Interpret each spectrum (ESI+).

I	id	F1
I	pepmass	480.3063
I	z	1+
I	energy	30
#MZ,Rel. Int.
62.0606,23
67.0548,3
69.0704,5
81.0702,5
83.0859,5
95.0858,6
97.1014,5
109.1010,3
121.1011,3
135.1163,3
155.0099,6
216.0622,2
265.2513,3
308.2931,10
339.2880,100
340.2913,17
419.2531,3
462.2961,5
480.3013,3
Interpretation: [M+H]+ of LPE 18:1, C23H46NO7P (rule-based lipid annotation). The chain is known only by its carbons and double bonds. RT = 786 s.
Assigned peaks: 62.0606 C2H8NO+ | 69.0704 C5H9+ | 81.0702 C6H9+ | 83.0859 C6H11+ | 95.0858 C7H11+ | 97.1014 C7H13+ | 155.0099 C3H8O5P+ | 339.2880 C21H39O3+ | 462.2961 C23H45NO6P+ loss of H2O

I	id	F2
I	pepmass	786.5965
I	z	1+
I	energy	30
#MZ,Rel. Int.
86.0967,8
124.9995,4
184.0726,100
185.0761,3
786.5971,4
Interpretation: PC 36:2, C44H84NO8P, [M+H]+; phosphatidylcholine by its class-specific fragments. Sum composition; the individual chains are not resolved. RT = 786 s.
Assigned peaks: 86.0967 C5H12N+ | 184.0726 C5H15NO4P+ | 786.5971 C44H85NO8P+ (precursor)

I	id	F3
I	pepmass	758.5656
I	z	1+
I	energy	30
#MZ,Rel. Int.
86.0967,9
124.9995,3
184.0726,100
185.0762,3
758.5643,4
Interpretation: PC 34:2, C42H80NO8P, [M+H]+; phosphatidylcholine by its class-specific fragments. RT = 787 s.
Assigned peaks: 86.0967 C5H12N+ | 184.0726 C5H15NO4P+ | 758.5643 C42H81NO8P+ (precursor)

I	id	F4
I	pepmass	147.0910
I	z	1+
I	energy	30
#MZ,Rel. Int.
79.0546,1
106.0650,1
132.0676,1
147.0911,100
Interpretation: The ion is C9H11N2+. (p = 1.00). RT = 790 s.
Assigned peaks: 79.0546 C6H7+ loss of C3H4N2 | 106.0650 C7H8N+ loss of C2H3N | 132.0676 C8H8N2+• | 147.0911 C9H11N2+ (precursor)

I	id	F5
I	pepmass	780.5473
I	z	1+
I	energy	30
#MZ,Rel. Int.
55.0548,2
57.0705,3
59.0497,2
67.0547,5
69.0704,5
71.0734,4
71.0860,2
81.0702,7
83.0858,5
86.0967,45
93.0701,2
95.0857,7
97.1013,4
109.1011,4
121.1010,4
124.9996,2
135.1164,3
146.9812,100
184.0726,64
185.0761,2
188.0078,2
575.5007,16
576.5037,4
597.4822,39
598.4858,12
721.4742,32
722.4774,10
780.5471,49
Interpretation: C42H80NNaO8P+; most likely C42H80NO8P as [M+Na]+. No structure assigned. Class: Glycerophospholipids. (p = 0.96). RT = 788 s.
Assigned peaks: 67.0547 C5H7+ | 69.0704 C5H9+ | 81.0702 C6H9+ | 83.0858 C6H11+ | 86.0967 C5H12N+ | 95.0857 C7H11+ | 146.9812 C2H5NaO4P+ | 575.5007 C35H68NaO4+ | 780.5471 C42H80NNaO8P+ (precursor)

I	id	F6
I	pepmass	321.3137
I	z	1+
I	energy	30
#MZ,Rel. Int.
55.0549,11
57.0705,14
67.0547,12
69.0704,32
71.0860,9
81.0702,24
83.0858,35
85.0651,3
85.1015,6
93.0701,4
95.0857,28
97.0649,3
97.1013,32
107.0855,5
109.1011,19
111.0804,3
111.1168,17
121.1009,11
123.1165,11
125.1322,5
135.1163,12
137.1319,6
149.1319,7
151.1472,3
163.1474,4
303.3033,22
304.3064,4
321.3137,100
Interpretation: The ion is C22H41O+. Possibly formed in the source. (p = 1.00). RT = 788 s.
Assigned peaks: 55.0549 C4H7+ | 57.0705 C4H9+ | 67.0547 C5H7+ | 69.0704 C5H9+ | 71.0860 C5H11+ | 81.0702 C6H9+ | 83.0858 C6H11+ | 85.0651 C5H9O+ | 85.1015 C6H13+ | 93.0701 C7H9+ | 95.0857 C7H11+ | 97.0649 C6H9O+ | 97.1013 C7H13+ | 107.0855 C8H11+ | 109.1011 C8H13+ | 111.0804 C7H11O+ | 111.1168 C8H15+ | 121.1009 C9H13+ | 123.1165 C9H15+ | 125.1322 C9H17+ | 135.1163 C10H15+ | 137.1319 C10H17+ | 149.1319 C11H17+ | 151.1472 C11H19+ | 163.1474 C12H19+ | 321.3137 C22H41O+ (precursor)

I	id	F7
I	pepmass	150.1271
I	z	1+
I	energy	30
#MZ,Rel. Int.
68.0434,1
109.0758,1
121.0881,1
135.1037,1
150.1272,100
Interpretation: The ion is C10H16N+. (p = 0.99). RT = 789 s.
Assigned peaks: 121.0881 C8H11N+• | 135.1037 C9H13N+• | 150.1272 C10H16N+ (precursor)

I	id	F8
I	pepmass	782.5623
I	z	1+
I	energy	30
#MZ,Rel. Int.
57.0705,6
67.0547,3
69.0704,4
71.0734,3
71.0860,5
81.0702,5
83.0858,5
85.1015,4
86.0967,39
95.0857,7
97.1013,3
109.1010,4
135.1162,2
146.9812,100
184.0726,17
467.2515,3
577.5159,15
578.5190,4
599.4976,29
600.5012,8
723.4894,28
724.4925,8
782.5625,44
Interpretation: [M+Na]+ of PC 34:1, C42H82NO8P. (p = 0.93). RT = 791 s.
Assigned peaks: 57.0705 C4H9+ | 69.0704 C5H9+ | 71.0860 C5H11+ | 81.0702 C6H9+ | 83.0858 C6H11+ | 86.0967 C5H12N+ | 95.0857 C7H11+ | 109.1010 C8H13+ | 146.9812 C2H5NaO4P+ | 577.5159 C35H70NaO4+ | 782.5625 C42H82NNaO8P+ (precursor)

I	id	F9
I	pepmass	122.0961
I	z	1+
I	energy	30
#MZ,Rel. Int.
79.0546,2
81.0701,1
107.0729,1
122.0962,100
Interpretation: The ion is C8H12N+. (p = 1.00). RT = 791 s.
Assigned peaks: 79.0546 C6H7+ loss of C2H5N | 81.0701 C6H9+ loss of C2H3N | 107.0729 C7H9N+• | 122.0962 C8H12N+ (precursor)

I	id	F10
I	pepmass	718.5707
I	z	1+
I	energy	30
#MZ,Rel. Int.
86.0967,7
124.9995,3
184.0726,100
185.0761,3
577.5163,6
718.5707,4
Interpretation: [M+H]+ of PC O-32:1, C40H80NO7P (rule-based lipid annotation). Only the total of carbons and double bonds is known. RT = 787 s.
Assigned peaks: 86.0967 C5H12N+ | 184.0726 C5H15NO4P+ | 718.5707 C40H81NO7P+ (precursor)

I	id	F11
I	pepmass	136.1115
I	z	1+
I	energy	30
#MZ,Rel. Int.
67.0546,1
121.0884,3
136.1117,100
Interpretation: The ion is C9H14N+. (p = 1.00). RT = 788 s.
Assigned peaks: 67.0546 C5H7+ loss of C4H7N | 121.0884 C8H11N+• | 136.1117 C9H14N+ (precursor)

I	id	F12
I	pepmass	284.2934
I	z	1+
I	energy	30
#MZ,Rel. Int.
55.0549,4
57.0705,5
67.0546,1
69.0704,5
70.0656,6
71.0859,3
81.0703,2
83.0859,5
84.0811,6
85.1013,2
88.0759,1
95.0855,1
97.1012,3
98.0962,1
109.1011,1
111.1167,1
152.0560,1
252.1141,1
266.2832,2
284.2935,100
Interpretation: C18H38NO+; most likely C18H37NO as [M+H]+. No structure assigned. (p = 0.90). RT = 784 s.
Structure candidates for C18H37NO [M+H]+, most likely first: N-octadecylidenehydroxylamine, CCCCCCCCCCCCCCCCCC=NO 0.18 | not listed 0.82
Assigned peaks: 55.0549 C4H7+ | 57.0705 C4H9+ | 67.0546 C5H7+ | 69.0704 C5H9+ | 70.0656 C4H8N+ | 71.0859 C5H11+ | 81.0703 C6H9+ | 83.0859 C6H11+ | 84.0811 C5H10N+ | 85.1013 C6H13+ | 88.0759 C4H10NO+ | 95.0855 C7H11+ | 97.1012 C7H13+ | 98.0962 C6H12N+ | 109.1011 C8H13+ | 111.1167 C8H15+ | 266.2832 C18H36N+ loss of H2O | 284.2935 C18H38NO+ (precursor)

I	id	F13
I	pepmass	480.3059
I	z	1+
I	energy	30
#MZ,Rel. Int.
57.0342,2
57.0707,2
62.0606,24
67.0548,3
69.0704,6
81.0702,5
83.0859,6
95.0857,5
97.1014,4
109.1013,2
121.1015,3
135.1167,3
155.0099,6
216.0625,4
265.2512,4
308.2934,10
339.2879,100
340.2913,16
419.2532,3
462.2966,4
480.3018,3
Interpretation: [M+H]+ of LPE 18:1, C23H46NO7P (rule-based lipid annotation). RT = 792 s.
Assigned peaks: 62.0606 C2H8NO+ | 69.0704 C5H9+ | 81.0702 C6H9+ | 83.0859 C6H11+ | 95.0857 C7H11+ | 155.0099 C3H8O5P+ | 462.2966 C23H45NO6P+ loss of H2O

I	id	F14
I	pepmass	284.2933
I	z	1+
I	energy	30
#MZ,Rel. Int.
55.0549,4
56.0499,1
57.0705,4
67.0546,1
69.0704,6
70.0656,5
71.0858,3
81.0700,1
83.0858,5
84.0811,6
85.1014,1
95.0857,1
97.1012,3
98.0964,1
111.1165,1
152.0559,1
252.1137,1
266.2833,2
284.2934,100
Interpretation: C18H38NO+; most likely C18H37NO as [M+H]+. No structure assigned. (p = 0.90). RT = 790 s.
Structure candidates for C18H37NO [M+H]+, most likely first: N-octadecylidenehydroxylamine, CCCCCCCCCCCCCCCCCC=NO 0.18 | not listed 0.82
Assigned peaks: 55.0549 C4H7+ | 56.0499 C3H6N+ | 57.0705 C4H9+ | 67.0546 C5H7+ | 69.0704 C5H9+ | 70.0656 C4H8N+ | 71.0858 C5H11+ | 81.0700 C6H9+ | 83.0858 C6H11+ | 84.0811 C5H10N+ | 85.1014 C6H13+ | 95.0857 C7H11+ | 97.1012 C7H13+ | 98.0964 C6H12N+ | 111.1165 C8H15+ | 266.2833 C18H36N+ loss of H2O | 284.2934 C18H38NO+ (precursor)

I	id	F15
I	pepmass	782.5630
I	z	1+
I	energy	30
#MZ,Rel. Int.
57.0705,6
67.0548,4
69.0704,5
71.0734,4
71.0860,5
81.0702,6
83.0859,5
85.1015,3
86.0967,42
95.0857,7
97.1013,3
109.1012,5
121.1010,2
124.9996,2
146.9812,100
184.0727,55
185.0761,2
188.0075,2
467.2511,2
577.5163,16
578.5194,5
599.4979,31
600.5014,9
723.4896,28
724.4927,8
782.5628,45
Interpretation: [M+Na]+ of PC 34:1, C42H82NO8P. (p = 0.92). RT = 785 s.
Assigned peaks: 57.0705 C4H9+ | 69.0704 C5H9+ | 71.0860 C5H11+ | 81.0702 C6H9+ | 83.0859 C6H11+ | 86.0967 C5H12N+ | 95.0857 C7H11+ | 109.1012 C8H13+ | 146.9812 C2H5NaO4P+ | 577.5163 C35H70NaO4+ | 782.5628 C42H82NNaO8P+ (precursor)

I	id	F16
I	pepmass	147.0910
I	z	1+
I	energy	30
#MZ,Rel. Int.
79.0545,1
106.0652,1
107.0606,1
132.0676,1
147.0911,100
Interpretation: The ion is C9H11N2+. (p = 0.99). RT = 784 s.
Assigned peaks: 79.0545 C6H7+ loss of C3H4N2 | 106.0652 C7H8N+ loss of C2H3N | 107.0606 C6H7N2+ loss of C3H4 | 132.0676 C8H8N2+• | 147.0911 C9H11N2+ (precursor)

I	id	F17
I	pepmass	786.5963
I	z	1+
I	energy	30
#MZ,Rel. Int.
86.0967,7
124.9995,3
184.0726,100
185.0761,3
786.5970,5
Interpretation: PC 36:2, C44H84NO8P, [M+H]+; phosphatidylcholine by its class-specific fragments. RT = 792 s.
Assigned peaks: 86.0967 C5H12N+ | 184.0726 C5H15NO4P+ | 786.5970 C44H85NO8P+ (precursor)

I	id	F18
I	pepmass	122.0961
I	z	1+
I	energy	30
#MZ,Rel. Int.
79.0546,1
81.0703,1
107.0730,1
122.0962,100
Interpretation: The ion is C8H12N+. (p = 1.00). RT = 785 s.
Assigned peaks: 79.0546 C6H7+ loss of C2H5N | 81.0703 C6H9+ loss of C2H3N | 107.0730 C7H9N+• | 122.0962 C8H12N+ (precursor)

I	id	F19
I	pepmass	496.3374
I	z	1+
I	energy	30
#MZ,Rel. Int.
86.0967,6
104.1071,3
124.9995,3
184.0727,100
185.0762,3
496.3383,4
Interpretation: Lipid: LPC 16:0 (C24H50NO7P, [M+H]+). The spectrum gives chain length, not branching or attachment site. RT = 785 s.
Assigned peaks: 86.0967 C5H12N+ | 184.0727 C5H15NO4P+ | 496.3383 C24H51NO7P+ (precursor)

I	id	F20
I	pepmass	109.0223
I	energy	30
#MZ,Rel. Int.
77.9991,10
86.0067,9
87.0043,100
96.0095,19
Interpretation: No annotation. RT = 789 s

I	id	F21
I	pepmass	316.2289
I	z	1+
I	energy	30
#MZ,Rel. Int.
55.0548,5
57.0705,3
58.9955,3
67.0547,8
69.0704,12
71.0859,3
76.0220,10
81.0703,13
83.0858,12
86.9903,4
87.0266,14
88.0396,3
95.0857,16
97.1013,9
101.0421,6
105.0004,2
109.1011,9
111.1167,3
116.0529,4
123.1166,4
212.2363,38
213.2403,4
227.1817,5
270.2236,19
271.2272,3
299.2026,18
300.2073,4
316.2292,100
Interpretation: C17H34NO2S+; most likely C17H33NO2S as [M+H]+. No structure assigned. Class: Carboxylic acids and derivatives. (p = 0.97). RT = 789 s.
Structure candidates for C17H33NO2S [M+H]+, most likely first: 2-tridecyl-1,3-thiazolidine-4-carboxylic acid, CCCCCCCCCCCCCC1NC(C(=O)O)CS1 0.42 | not listed 0.58
Assigned peaks: 55.0548 C4H7+ | 57.0705 C4H9+ | 58.9955 C2H3S+ | 67.0547 C5H7+ | 69.0704 C5H9+ | 71.0859 C5H11+ | 76.0220 C2H6NS+ | 81.0703 C6H9+ | 83.0858 C6H11+ | 86.9903 C3H3OS+ | 87.0266 C4H7S+ | 88.0396 C3H6NO2+ | 95.0857 C7H11+ | 97.1013 C7H13+ | 101.0421 C5H9S+ | 105.0004 C3H5O2S+ | 109.1011 C8H13+ | 111.1167 C8H15+ | 116.0529 C5H10NS+ | 123.1166 C9H15+ | 212.2363 C14H30N+ | 227.1817 C14H27S+ loss of C3H7NO2 | 316.2292 C17H34NO2S+ (precursor)

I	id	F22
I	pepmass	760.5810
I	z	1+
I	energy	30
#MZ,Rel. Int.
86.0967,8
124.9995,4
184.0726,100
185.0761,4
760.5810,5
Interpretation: Level 3: PC 34:1 | C42H82NO8P | [M+H]+. RT = 789 s.
Assigned peaks: 86.0967 C5H12N+ | 184.0726 C5H15NO4P+ | 760.5810 C42H83NO8P+ (precursor)

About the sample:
Source: Homo sapiens
Method: positive mode, HSS T3 reversed phase
Strain: RKO
Time: 72 h pyruvate deprivation
Treatment: nicotinamide 10 mM for 6 h, then pyruvate deprivation
Material: colorectal cancer cells
Sample: sample source: cell
Data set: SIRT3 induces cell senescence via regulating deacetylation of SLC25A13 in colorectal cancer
